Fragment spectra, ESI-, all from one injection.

{"title": "F1", "energy": 57, "charge_state": "1-", "prec_mz": 133.0499, "peak_list": [[57.0335, 35, "C3H5O- loss of C2H4O3"], [69.0335, 5, "C4H5O- loss of CH2O2 + H2O"], [85.0285, 8, "C4H5O2- loss of CH4O2"], [87.0443, 100, "C4H7O2- loss of CH2O2"], [115.9198, 14], [133.0499, 83, "C5H9O4- precursor"]]}
Annotation: The ion is C5H9O4-. Observed at 2.5 min.

{"title": "F2", "energy": 57, "charge_state": "1-", "prec_mz": 350.0883, "peak_list": [[59.0128, 20, "C2H3O2-"], [71.0132, 22, "C3H3O2-"], [72.9921, 17, "C2HO3-"], [85.0285, 31, "C4H5O2-"], [89.0236, 7, "C3H5O3-"], [95.0129, 6, "C5H3O2-"], [99.0079, 8, "C4H3O3-"], [103.0028, 5, "C3H3O4-"], [113.0236, 60, "C5H5O3-"], [113.0458, 5], [115.0032, 6, "C4H3O4-"], [129.0182, 5, "C5H5O4-"], [130.0650, 6, "C9H8N-"], [174.0558, 30, "C10H8NO2-"], [175.0246, 14, "C6H7O6-"], [193.0349, 100, "C6H9O7-"], [253.0859, 5], [350.0883, 8, "C16H16NO8- precursor"]]}
Annotation: Ion C16H16NO8-, likely [M-H]- of C16H17NO8; structure open. Observed at 2.2 min.
Possible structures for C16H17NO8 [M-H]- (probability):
- Indolylacetylglucuronide, O=C(Cc1c[nH]c2ccccc12)OC1OC(C(=O)O)C(O)C(O)C1O, p=0.14
- none of these, p=0.86

{"title": "F3", "energy": 57, "charge_state": "1-", "prec_mz": 104.0345, "peak_list": [[72.0082, 63, "C2H2NO2- loss of CH4O"], [74.0238, 100, "C2H4NO2- glycinate"], [99.9250, 7], [104.0345, 44, "C3H6NO3- precursor"]]}
Annotation: SERINE, NC(CO)C(=O)O; C3H7NO3, [M-H]-. No standard was run. Observed at 2.8 min.
Possible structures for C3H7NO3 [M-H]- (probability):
- SERINE, NC(CO)C(=O)O, p=0.92
- none of these, p=0.08

{"title": "F4", "energy": 57, "charge_state": "1-", "prec_mz": 215.1035, "peak_list": [[58.0289, 43, "C2H4NO-"], [89.0639, 4], [129.1024, 14, "C6H13N2O- loss of C3H2O3"], [131.0819, 18, "C5H11N2O2- loss of C4H4O2"], [171.1130, 7, "C8H15N2O2- loss of CO2"], [173.0925, 82, "C7H13N2O3- loss of C2H2O"], [178.9029, 8], [181.9783, 4], [215.1036, 100, "C9H15N2O4- precursor"]]}
Annotation: 2,5-Bis(acetylamino)pentanoic acid, CC(=O)NCCCC(NC(C)=O)C(=O)O; C9H16N2O4, [M-H]-. No standard was run. Likely class: Carboxylic acids and derivatives. Observed at 2.5 min.
Possible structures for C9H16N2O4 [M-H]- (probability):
- 2,5-Bis(acetylamino)pentanoic acid, CC(=O)NCCCC(NC(C)=O)C(=O)O, p=0.97
- none of these, p=0.03

{"title": "F5", "energy": 57, "charge_state": "1-", "prec_mz": 204.0300, "peak_list": [[116.0496, 19, "C8H6N- loss of C2O4"], [131.0369, 6], [159.0314, 5], [160.0398, 100, "C9H6NO2- loss of CO2"], [166.8327, 9], [204.0300, 24, "C10H6NO4- precursor"]]}
Annotation: Ion C10H6NO4-, likely [M-H]- of C10H7NO4; structure open. Observed at 2.2 min.

{"title": "F6", "energy": 57, "charge_state": "1-", "prec_mz": 243.0622, "peak_list": [[110.0242, 8, "C5H4NO2-"], [111.0189, 4, "C4H3N2O2-"], [140.0345, 9, "C6H6NO3-"], [153.0299, 100, "C6H5N2O3- loss of C3H6O3"], [183.0403, 10, "C7H7N2O4- loss of C2H4O2"], [243.0623, 33, "C9H11N2O6- precursor"]]}
Annotation: [M-H]-, C9H12N2O6, C1(O)C(c2c[nH]c(=O)[nH]c2=O)OC(CO)C1O, Pseudouridine [level 2]. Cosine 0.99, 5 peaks. Observed at 2.3 min.

{"title": "F7", "energy": 57, "charge_state": "1-", "prec_mz": 267.1101, "peak_list": [[58.0290, 18, "C2H4NO-"], [70.0289, 17, "C3H4NO-"], [80.0372, 7], [81.0450, 19, "C4H5N2-"], [93.0450, 28, "C5H5N2-"], [110.0716, 22, "C5H8N3-"], [137.0350, 9, "C6H5N2O2-"], [144.0351, 4], [146.0717, 6, "C8H8N3-"], [154.0615, 99, "C6H8N3O2-"], [164.0824, 30, "C8H10N3O-"], [264.9061, 3], [267.1103, 100, "C11H15N4O4- precursor"]]}
Annotation: [M-H]- of N-Acetyl-L-carnosine (C11H16N4O4); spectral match. CC(=O)NCCC(=O)NC(Cc1c[nH]cn1)C(=O)O. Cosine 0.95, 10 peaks. Observed at 2.7 min.

{"title": "F8", "energy": 57, "charge_state": "1-", "prec_mz": 163.0606, "peak_list": [[59.0130, 11, "C2H3O2-"], [71.0124, 21, "C3H3O2- loss of C3H8O3"], [72.0738, 12], [73.0284, 21, "C3H5O2- loss of C3H6O3"], [85.0285, 10, "C4H5O2- loss of C2H6O3"], [117.0549, 23, "C5H9O3- loss of CH2O2"], [119.1055, 11], [163.0608, 100, "C6H11O5- precursor"]]}
Annotation: The ion is C6H11O5-. Observed at 2.6 min.

{"title": "F9", "energy": 57, "charge_state": "1-", "prec_mz": 283.0824, "peak_list": [[59.0129, 16, "C2H3O2-"], [71.0130, 11, "C3H3O2-"], [75.0079, 14, "C2H3O3-"], [85.0286, 31, "C4H5O2-"], [87.0078, 9, "C3H3O3-"], [99.0079, 15, "C4H3O3-"], [107.0494, 100, "C7H7O-"], [113.0235, 73, "C5H5O3-"], [117.0185, 8, "C4H5O4-"], [175.0248, 17, "C6H7O6-"], [205.9071, 6], [283.0846, 37]]}
Annotation: Neutral formula C13H16O7 ([M-H]-); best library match P-cresol glucuronide, SMILES Cc1ccc(OC2OC(C(=O)O)C(O)C(O)C2O)cc1. No standard was run, so an isomer is possible. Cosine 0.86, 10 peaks. Observed at 2.2 min.

{"title": "F10", "energy": 57, "charge_state": "1-", "prec_mz": 145.0612, "peak_list": [[74.0237, 34, "C2H4NO2- loss of C3H5NO"], [84.0445, 40, "C4H6NO- loss of CH3NO2"], [99.9244, 13], [101.0711, 29, "C4H9N2O- loss of CO2"], [109.0398, 32, "C5H5N2O- loss of 2 H2O"], [115.9201, 55], [125.0349, 17], [127.0505, 100, "C5H7N2O2- loss of H2O"], [128.0347, 40, "C5H6NO3- loss of NH3"], [145.0613, 86, "C5H9N2O3- precursor"]]}
Annotation: [M-H]-, C5H10N2O3, NC(=O)CCC(N)C(=O)O, Glutamine [level 2] Ambiguous: Ala-gly (CC(N)C(=O)NCC(=O)O) fits too. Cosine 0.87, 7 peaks. Observed at 2.8 min.

{"title": "F11", "energy": 57, "charge_state": "1-", "prec_mz": 203.9969, "peak_list": [[109.0160, 12], [116.0500, 6], [124.0396, 100, "C6H6NO2- loss of SO3"], [160.0399, 33], [166.8320, 5], [203.9971, 28, "C6H6NO5S- precursor"]]}
Annotation: Ion C6H6NO5S-, likely [M-H]- of C6H7NO5S; structure open. Observed at 2.3 min.
Possible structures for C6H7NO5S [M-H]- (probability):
- (3-amino-5-hydroxyphenyl) hydrogen sulfate, Nc1cc(O)cc(OS(=O)(=O)O)c1, p=0.10
- none of these, p=0.90

{"title": "F12", "energy": 57, "charge_state": "1-", "prec_mz": 343.1400, "peak_list": [[55.0175, 3, "C3H3O-"], [59.0127, 3, "C2H3O2-"], [71.0127, 10, "C3H3O2-"], [75.0078, 24, "C2H3O3-"], [85.0287, 19, "C4H5O2-"], [113.0233, 13, "C5H5O3-"], [167.1071, 11, "C10H15O2-"], [255.0790, 3], [343.1401, 100, "C16H23O8- precursor"]]}
Annotation: Ion C16H23O8-, likely [M-H]- of C16H24O8; structure open. Observed at 2.3 min.

{"title": "F13", "energy": 57, "charge_state": "1-", "prec_mz": 305.0491, "peak_list": [[68.9950, 90, "CF3-"], [112.9848, 100, "C2F3O2-"], [191.0558, 83, "C7H11O6-"], [264.8362, 11]]}
Annotation: The ion is C9H12F3O8-. This ion alone may not settle the call. Observed at 2.7 min.

{"title": "F14", "energy": 57, "charge_state": "1-", "prec_mz": 209.0565, "peak_list": [[107.0364, 5], [108.0446, 100, "C6H6NO-"], [123.0322, 3], [123.0556, 13, "C6H7N2O- loss of C3H2O3"], [126.0554, 6, "C6H8NO2- loss of C3HNO2"], [138.0554, 18, "C7H8NO2- loss of C2HNO2"], [152.0345, 25, "C7H6NO3- loss of C2H3NO"], [162.9250, 3], [165.0665, 45, "C8H9N2O2- loss of CO2"], [191.0471, 3], [209.0566, 69, "C9H9N2O4- precursor"]]}
Annotation: Ion C9H9N2O4-, likely [M-H]- of C9H10N2O4; structure open. Observed at 2.5 min.

{"title": "F15", "energy": 57, "charge_state": "1-", "prec_mz": 189.0400, "peak_list": [[68.9969, 6, "C3HO2-"], [99.0079, 37, "C4H3O3- loss of C3H6O3"], [100.9522, 15], [129.0186, 100, "C5H5O4- loss of C2H4O2"], [144.9432, 6], [174.0160, 24], [189.0399, 35, "C7H9O6- precursor"]]}
Annotation: The ion is C7H9O6-. Observed at 2.4 min.

{"title": "F16", "energy": 57, "charge_state": "1-", "prec_mz": 300.0726, "peak_list": [[59.0130, 4, "C2H3O2-"], [68.9948, 22], [71.0128, 6, "C3H3O2-"], [85.0287, 7, "C4H5O2-"], [87.0077, 4], [97.0283, 6, "C5H5O2-"], [109.0160, 13], [112.9849, 22], [113.0235, 22, "C5H5O3-"], [123.0322, 6], [124.0396, 100, "C6H6NO2-"], [175.0240, 11, "C6H7O6-"], [300.0724, 41, "C12H14NO8- precursor"]]}
Annotation: Tentative composition C12H14NO8-. Observed at 2.8 min.

{"title": "F17", "energy": 57, "charge_state": "1-", "prec_mz": 170.9905, "peak_list": [[50.9250, 15], [54.9290, 15], [62.9876, 43, "CFO2-"], [63.0041, 49, "C2HF2-"], [70.9335, 15], [94.1262, 16], [98.1109, 16], [106.9938, 46, "C3HF2O2- loss of CHFO2"], [109.0288, 23], [127.0004, 82, "C3H2F3O2- loss of CO2"], [170.9907, 100, "C4H2F3O4- precursor"]]}
Annotation: Ion C4H2F3O4-, likely [M-H]- of C4H3F3O4; structure open. Observed at 2.7 min.
Possible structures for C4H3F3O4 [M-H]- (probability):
- 2-(trifluoromethyl)propanedioic acid, O=C(O)C(C(=O)O)C(F)(F)F, p=0.19
- 2,2,3-trifluorobutanedioic acid, O=C(O)C(F)C(F)(F)C(=O)O, p=0.13
- none of these, p=0.68

{"title": "F18", "energy": 57, "charge_state": "1-", "prec_mz": 182.0315, "peak_list": [[52.9081, 5], [69.0086, 31, "C2HN2O-"], [79.9563, 6], [96.0196, 61, "C3H2N3O- loss of C2H2N2O2"], [111.0305, 7], [112.0150, 9, "C3H2N3O2- loss of C2H2N2O"], [139.0254, 100, "C4H3N4O2- loss of HNCO"], [182.0317, 17, "C5H4N5O3- precursor"]]}
Annotation: Ion C5H4N5O3-, likely [M-H]- of C5H5N5O3; structure open. Observed at 2.4 min.
Possible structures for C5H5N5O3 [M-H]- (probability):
- Spiroiminodihydantoin, NC1=NC2(NC(=O)NC2=O)C(=O)N1, p=0.21
- 5-amino-3,7-dihydropurine-2,6,8-trione, NC12NC(=O)N=C1NC(=O)NC2=O, p=0.09
- 2-amino-4-hydroxy-1,9-dihydropurine-6,8-dione, NC1=NC2(O)NC(=O)N=C2C(=O)N1, p=0.06
- none of these, p=0.64

{"title": "F19", "energy": 57, "charge_state": "1-", "prec_mz": 323.0498, "peak_list": [[68.9948, 94, "CF3-"], [112.9845, 100, "C2F3O2-"], [177.1360, 20], [241.0114, 20], [256.3070, 20], [289.8448, 20]]}
Annotation: Ion C11H10F3N2O6-, likely [M+CF3COO]- of C9H10N2O4; structure open. Likely class: Carboxylic acids and derivatives. This ion alone may not settle the call. Observed at 2.5 min.

{"title": "F20", "energy": 57, "charge_state": "1-", "prec_mz": 383.1197, "peak_list": [[85.0285, 11, "C4H5O2-"], [93.0336, 5, "C6H5O-"], [191.0356, 3], [191.0557, 100, "C7H11O6-"]]}
Annotation: The ion is C14H23O12-. Likely class: Organooxygen compounds. Observed at 2.7 min.

{"title": "F21", "energy": 57, "charge_state": "1-", "prec_mz": 228.0373, "peak_list": [[69.0084, 5, "C2HN2O-"], [71.0241, 24, "C2H3N2O-"], [86.0355, 4], [97.0035, 69, "C3HN2O2-"], [99.0192, 13, "C3H3N2O2-"], [114.0297, 27, "C3H4N3O2-"], [140.0097, 43, "C4H2N3O3- loss of C2H4N2O2"], [142.0251, 100, "C4H4N3O3- loss of C2H2N2O2"], [185.0315, 47, "C5H5N4O4- loss of HNCO"], [195.8712, 4], [228.0365, 6, "C6H6N5O5- precursor"]]}
Annotation: Tentative composition C6H6N5O5-. Observed at 2.3 min.

{"title": "F22", "energy": 57, "charge_state": "1-", "prec_mz": 274.0030, "peak_list": [[93.0338, 28, "C6H5O-"], [99.9247, 11], [116.9429, 3], [118.8435, 3], [121.0279, 3, "C7H5O2-"], [150.0554, 76, "C8H8NO2-"], [177.9026, 13], [194.0455, 38, "C9H8NO4- loss of SO3"], [230.0130, 5, "C8H8NO5S- loss of CO2"], [274.0032, 100, "C9H8NO7S- precursor"]]}
Annotation: Ion C9H8NO7S-, likely [M-H]- of C9H9NO7S; structure open. Observed at 2.4 min.
Possible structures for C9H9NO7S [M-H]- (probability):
- 4-Hydroxyhippuric acid sulfate, O=C(O)CNC(=O)c1cccc(OS(=O)(=O)O)c1, p=0.26
- none of these, p=0.74

{"title": "F23", "energy": 57, "charge_state": "1-", "prec_mz": 191.0556, "peak_list": [[59.0128, 2, "C2H3O2- acetate or sugar cross-ring ion"], [71.0127, 1, "C3H3O2-"], [81.0337, 1], [83.0492, 1, "C5H7O-"], [85.0286, 13, "C4H5O2-"], [87.0078, 2, "C3H3O3-"], [93.0337, 5, "C6H5O- loss of CH6O5"], [109.0288, 1, "C6H5O2- loss of CH6O4"], [111.0442, 1, "C6H7O2- loss of CH4O4"], [127.0392, 3, "C6H7O3- loss of CH2O2 + H2O"], [171.0294, 1], [173.0451, 1, "C7H9O5- loss of H2O"], [191.0557, 100, "C7H11O6- precursor"]]}
Annotation: [M-H]-, C7H12O6, C1C(O)C(O)C(O)CC1(O)C(=O)O, Quinic acid [level 2]. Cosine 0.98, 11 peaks. Observed at 2.7 min.

{"title": "F24", "energy": 57, "charge_state": "1-", "prec_mz": 213.0490, "peak_list": [[60.9733, 5], [118.9234, 8], [127.0505, 11, "C5H7N2O2- loss of CH3NaO3"], [128.0349, 5, "C5H6NO3- loss of CH4NNaO2"], [145.0612, 100, "C5H9N2O3- loss of CHNaO2"]]}
Annotation: The ion is C6H10N2NaO5-. This ion alone may not settle the call. Observed at 2.8 min.

{"title": "F25", "energy": 57, "charge_state": "1-", "prec_mz": 381.1017, "peak_list": [[59.0128, 14, "C2H3O2-"], [59.9686, 4], [71.0128, 6, "C3H3O2-"], [83.0128, 7, "C4H3O2-"], [85.0284, 12, "C4H5O2-"], [89.0235, 7, "C3H5O3-"], [99.9248, 9], [100.9252, 7], [131.0340, 11, "C5H7O4-"], [161.0445, 18, "C6H9O5-"], [179.0556, 100, "C6H11O6-"], [244.9444, 3], [286.3192, 4], [363.0912, 11, "C12H20NaO11- loss of H2O"], [381.1013, 46, "C12H22NaO12- precursor"]]}
Annotation: The ion is C12H22NaO12-. This ion alone may not settle the call. Observed at 2.7 min.

{"title": "F26", "energy": 57, "charge_state": "1-", "prec_mz": 227.0770, "peak_list": [[59.0126, 21, "C2H3O2-"], [71.0128, 21, "C3H3O2-"], [78.9716, 12], [89.0239, 13, "C3H5O3-"], [101.0232, 27, "C4H5O3-"], [158.8313, 12], [181.0715, 100, "C6H13O6- loss of CH2O2"]]}
Annotation: The ion is C7H15O8-. Likely class: Organooxygen compounds. Observed at 2.6 min.

{"title": "F27", "energy": 57, "charge_state": "1-", "prec_mz": 371.1197, "peak_list": [[59.0130, 10, "C2H3O2-"], [85.0283, 16, "C4H5O2-"], [114.9444, 9], [161.0451, 18, "C6H9O5-"], [179.0560, 100, "C6H11O6-"], [191.0559, 51, "C7H11O6-"], [340.7574, 10]]}
Annotation: The ion is C13H23O12-. Observed at 2.7 min.

{"title": "F28", "energy": 57, "charge_state": "1-", "prec_mz": 167.0205, "peak_list": [[69.0083, 6, "C2HN2O- loss of C3H2N2O2"], [96.0195, 13, "C3H2N3O- loss of C2HNO2"], [97.0035, 3, "C3HN2O2- loss of C2H2N2O"], [97.0720, 3], [124.0144, 53, "C4H2N3O2- loss of HNCO"], [167.0205, 100, "C5H3N4O3- precursor"]]}
Annotation: The ion is C5H3N4O3-. Observed at 2.5 min.

{"title": "F29", "energy": 57, "charge_state": "1-", "prec_mz": 303.0725, "peak_list": [[59.0128, 27, "C2H3O2-"], [71.0129, 14, "C3H3O2-"], [71.0494, 37, "C4H7O-"], [75.0076, 14, "C2H3O3-"], [85.0286, 28, "C4H5O2-"], [87.0077, 13, "C3H3O3-"], [99.0081, 17, "C4H3O3-"], [113.0237, 67, "C5H5O3-"], [113.8632, 9], [117.0185, 10, "C4H5O4-"], [127.0392, 17, "C6H7O3-"], [151.1910, 7], [175.0074, 9, "C2H7O9-"], [175.0246, 23, "C6H7O6-"], [303.0723, 100, "C12H15O9- precursor"]]}
Annotation: The ion is C12H15O9-. Observed at 2.5 min.

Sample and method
Mass spectrometer: Thermo Q Exactive HF hybrid Orbitrap
Study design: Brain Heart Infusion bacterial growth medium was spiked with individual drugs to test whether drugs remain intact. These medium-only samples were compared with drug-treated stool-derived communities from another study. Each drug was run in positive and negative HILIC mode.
Sample metadata: run type: medium control; material: bacterial growth medium; medium: Brain Heart Infusion; chromatography: HILIC; ACQUITY UPLC BEH Amide (150 x 2.1mm,1.7um)
Data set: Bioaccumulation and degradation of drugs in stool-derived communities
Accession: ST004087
